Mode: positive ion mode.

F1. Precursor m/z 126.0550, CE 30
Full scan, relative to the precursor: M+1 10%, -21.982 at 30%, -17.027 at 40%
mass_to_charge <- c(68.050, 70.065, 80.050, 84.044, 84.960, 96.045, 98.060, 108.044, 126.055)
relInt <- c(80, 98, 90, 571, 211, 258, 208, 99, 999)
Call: Composition C6H8NO2+; not identified further. Possibly formed in the source. Estimated probability 1.00. Retention 592 s.
Fragment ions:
  68.050 = C4H6N+ (loss of C2H2O2)
  70.065 = C4H8N+ (loss of C2O2)
  80.050 = C5H6N+ (loss of CH2O2)
  84.044 = C4H6NO+ (loss of C2H2O)
  96.045 = C5H6NO+ (loss of CH2O)
  98.060 = C5H8NO+ (loss of CO)
  108.044 = C6H6NO+ (loss of H2O)
  126.055 = C6H8NO2+ precursor

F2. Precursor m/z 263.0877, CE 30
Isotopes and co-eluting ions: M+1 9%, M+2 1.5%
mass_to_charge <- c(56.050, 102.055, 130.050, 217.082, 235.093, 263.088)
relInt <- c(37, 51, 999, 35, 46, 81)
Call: C9H15N2O7+; most likely C9H14N2O7 as [M+H]+. No structure assigned. Class: Carboxylic acids and derivatives. Estimated probability 0.98. Retention 592 s.
Ranked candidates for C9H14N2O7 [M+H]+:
  O=CN(CCN(CC(=O)O)CC(=O)O)CC(=O)O (in silico) 0.21
  not listed 0.79
Fragment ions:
  102.055 = C4H8NO2+
  130.050 = C5H8NO3+
  235.093 = C8H15N2O6+ (loss of CO)
  263.088 = C9H15N2O7+ precursor

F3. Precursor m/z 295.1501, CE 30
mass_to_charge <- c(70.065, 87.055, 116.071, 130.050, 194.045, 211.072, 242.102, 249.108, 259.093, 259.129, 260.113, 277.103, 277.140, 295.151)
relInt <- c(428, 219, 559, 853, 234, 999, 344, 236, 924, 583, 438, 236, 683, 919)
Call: C11H23N2O7+; most likely C11H22N2O7 as [M+H]+. No structure assigned. Class: Carboxylic acids and derivatives. Estimated probability 0.93. Retention 592 s.
Fragment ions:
  70.065 = C4H8N+
  87.055 = C3H7N2O+
  116.071 = C5H10NO2+
  130.050 = C5H8NO3+
  211.072 = C9H11N2O4+ (loss of C2H12O3)
  242.102 = C11H16NO5+ (loss of 2 H2O + NH3)
  249.108 = C9H17N2O6+ (loss of C2H6O)
  259.129 = C11H19N2O5+ (loss of 2 H2O)
  260.113 = C11H18NO6+ (loss of H2O + NH3)
  277.140 = C11H21N2O6+ (loss of H2O)
  295.151 = C11H23N2O7+ precursor

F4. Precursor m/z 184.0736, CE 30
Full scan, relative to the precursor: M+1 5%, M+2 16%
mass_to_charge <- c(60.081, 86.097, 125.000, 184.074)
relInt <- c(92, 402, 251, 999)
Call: Composition C5H15NO4P+; not identified further. Estimated probability 1.00. Retention 592 s.
Fragment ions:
  60.081 = C3H10N+
  86.097 = C5H12N+ (loss of H3PO4)
  125.000 = C2H6O4P+ (loss of C3H9N)
  184.074 = C5H15NO4P+ precursor

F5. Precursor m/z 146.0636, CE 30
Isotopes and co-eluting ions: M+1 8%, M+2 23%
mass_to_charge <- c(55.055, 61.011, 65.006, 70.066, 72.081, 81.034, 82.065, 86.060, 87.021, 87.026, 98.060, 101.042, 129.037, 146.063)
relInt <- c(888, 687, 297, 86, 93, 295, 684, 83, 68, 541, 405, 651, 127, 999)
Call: Composition C6H12NOS+; not identified further. Class: Sulfoxides. Estimated probability 1.00. Retention 592 s.
Fragment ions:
  55.055 = C4H7+ (loss of C2H5NOS)
  61.011 = C2H5S+ (loss of C4H7NO)
  65.006 = CH5OS+ (loss of C5H7N)
  70.066 = C4H8N+ (loss of C2H4OS)
  72.081 = C4H10N+ (loss of C2H2OS)
  81.034 = C5H5O+ (loss of CH7NS)
  82.065 = C5H8N+ (loss of CH4OS)
  86.060 = C4H8NO+ (loss of C2H4S)
  87.026 = C4H7S+ (loss of C2H5NO)
  98.060 = C5H8NO+ (loss of CH4S)
  101.042 = C5H9S+ (loss of CH3NO)
  129.037 = C6H9OS+ (loss of NH3)
  146.063 = C6H12NOS+ precursor

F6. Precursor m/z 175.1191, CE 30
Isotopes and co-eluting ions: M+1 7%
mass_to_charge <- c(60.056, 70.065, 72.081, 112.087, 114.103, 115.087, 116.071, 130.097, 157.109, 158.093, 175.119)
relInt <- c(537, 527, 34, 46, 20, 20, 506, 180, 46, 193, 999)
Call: [M+H]+, C6H14N4O2, NC(N)=NCCCC(N)C(=O)O, Arginine [level 2]. Class: Organic acids and derivatives / Carboxylic acids and derivatives. Retention 592 s.
Fragment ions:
  70.065 = C4H8N+
  72.081 = C4H10N+
  112.087 = C5H10N3+ (loss of CH5NO2)
  114.103 = C5H12N3+ (loss of CH3NO2)
  115.087 = C5H11N2O+ (loss of CH4N2O)
  116.071 = C5H10NO2+ (*CCCC(N)C(=O)O)
  130.097 = C5H12N3O+ (loss of CH3NO)
  157.109 = C6H13N4O+ (loss of H2O)
  158.093 = C6H12N3O2+ (loss of NH3)
  175.119 = C6H15N4O2+ precursor

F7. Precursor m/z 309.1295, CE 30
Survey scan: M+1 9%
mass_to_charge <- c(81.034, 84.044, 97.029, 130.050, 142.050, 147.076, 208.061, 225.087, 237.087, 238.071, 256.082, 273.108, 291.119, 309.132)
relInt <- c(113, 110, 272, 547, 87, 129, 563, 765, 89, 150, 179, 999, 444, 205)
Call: C11H21N2O8+; most likely C11H20N2O8 as [M+H]+. No structure assigned. Class: Carboxylic acids and derivatives. Estimated probability 1.00. Retention 591 s.
Ranked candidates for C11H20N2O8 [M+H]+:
  NC(=O)CCC(NCC(=O)C(O)C(O)C(O)CO)C(=O)O 0.45
  NC(=O)CCC(NC(C=O)C(O)C(O)C(O)CO)C(=O)O (in silico) 0.03
  not listed 0.52
Fragment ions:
  81.034 = C5H5O+
  84.044 = C4H6NO+
  97.029 = C5H5O2+
  130.050 = C5H8NO3+
  142.050 = C6H8NO3+
  147.076 = C5H11N2O3+
  208.061 = C10H10NO4+
  225.087 = C10H13N2O4+ (loss of CH8O4)
  237.087 = C11H13N2O4+ (loss of H8O4)
  238.071 = C11H12NO5+ (loss of H9NO3)
  256.082 = C11H14NO6+ (loss of 2 H2O + NH3)
  273.108 = C11H17N2O6+ (loss of 2 H2O)
  291.119 = C11H19N2O7+ (loss of H2O)
  309.132 = C11H21N2O8+ precursor

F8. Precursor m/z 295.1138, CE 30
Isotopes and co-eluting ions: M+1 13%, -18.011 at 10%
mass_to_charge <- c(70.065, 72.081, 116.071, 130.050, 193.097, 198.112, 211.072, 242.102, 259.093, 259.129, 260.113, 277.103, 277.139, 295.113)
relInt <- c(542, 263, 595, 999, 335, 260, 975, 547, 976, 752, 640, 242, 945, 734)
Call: Composition C10H19N2O8+; not identified further. Estimated probability 0.98. Retention 591 s.
Fragment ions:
  70.065 = C4H8N+
  72.081 = C4H10N+
  116.071 = C5H10NO2+
  130.050 = C5H8NO3+
  211.072 = C9H11N2O4+ (loss of CH8O4)
  259.093 = C10H15N2O6+ (loss of 2 H2O)
  277.103 = C10H17N2O7+ (loss of H2O)
  295.113 = C10H19N2O8+ precursor

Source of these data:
Source: Arabidopsis thaliana
Acquired on: Thermo Q Exactive HF hybrid Orbitrap
Method: HILIC amide, positive mode
Material: plant tissue
Data set: Arabidopsis Nit1 knockout metabolomics
Accession: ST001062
